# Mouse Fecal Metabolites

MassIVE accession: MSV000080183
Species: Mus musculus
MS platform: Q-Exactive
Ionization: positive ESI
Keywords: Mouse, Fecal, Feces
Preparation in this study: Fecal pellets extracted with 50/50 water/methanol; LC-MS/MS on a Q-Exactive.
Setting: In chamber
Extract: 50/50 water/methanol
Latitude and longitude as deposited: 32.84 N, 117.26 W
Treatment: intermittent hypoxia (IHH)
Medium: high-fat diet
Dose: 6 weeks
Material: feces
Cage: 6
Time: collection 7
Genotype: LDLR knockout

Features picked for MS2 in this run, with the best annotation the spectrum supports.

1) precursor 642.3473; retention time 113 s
(70.065, 962) = C4H8N+
(72.081, 135) = C4H10N+
(86.096, 962) = C5H12N+
(101.071, 88) = C4H9N2O+
(127.087, 232) = C6H11N2O+
(130.050, 85) = C5H8NO3+
(147.076, 391) = C5H11N2O3+
(155.081, 348) = C7H11N2O2+
(187.108, 87) = C8H15N2O3+
(199.181, 178) = C11H23N2O+
(224.103, 153) = C10H14N3O3+
(227.103, 123)
(244.129, 1000)
(245.133, 121)
(252.097, 76) = C11H14N3O4+
(284.123, 142)
(301.150, 219)
(416.176, 97)
ID: C28H48N7O10+; most likely C28H47N7O10 as [M+H]+. No structure assigned. Confidence 1.00.

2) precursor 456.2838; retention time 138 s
(70.065, 795) = C4H8N+
(72.081, 708) = C4H10N+
(84.044, 96) = C4H6NO+
(84.081, 105) = C5H10N+
(86.096, 1000) = C5H12N+
(110.071, 142) = C5H8N3+
(116.071, 181) = C5H10NO2+
(120.081, 186) = C8H10N+
(129.102, 133) = C6H13N2O+
(136.076, 366) = C8H10NO+
(143.118, 149) = C7H15N2O+
(183.149, 130) = C10H19N2O+
(211.144, 91) = C11H19N2O2+
(215.139, 160) = C10H19N2O3+
(228.134, 307) = C10H18N3O3+
(229.119, 123) = C10H17N2O4+
(229.154, 363) = C11H21N2O3+
(286.176, 137) = C13H24N3O4+
ID: C21H38N5O6+; most likely C21H37N5O6 as [M+H]+. No structure assigned. Confidence 0.98.

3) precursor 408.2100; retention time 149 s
(69.070, 30)
(70.065, 105) = C4H8N+
(72.081, 112) = C4H10N+
(84.044, 55) = C4H6NO+
(84.081, 42) = C5H10N+
(86.096, 1000) = C5H12N+
(87.100, 63)
(102.055, 78) = C4H8NO2+
(120.081, 185) = C8H10N+
(129.102, 39)
(132.102, 31)
(166.086, 109) = C9H12NO2+
(197.129, 33)
(215.139, 262) = C10H19N2O3+
(216.141, 31)
(231.113, 66)
(243.133, 170)
(277.117, 81) = C12H18N2NaO4+
ID: Ion formula C18H31N3NaO6+; adduct and structure open. Another ion of the same compound would help confirm this. Confidence 0.93.
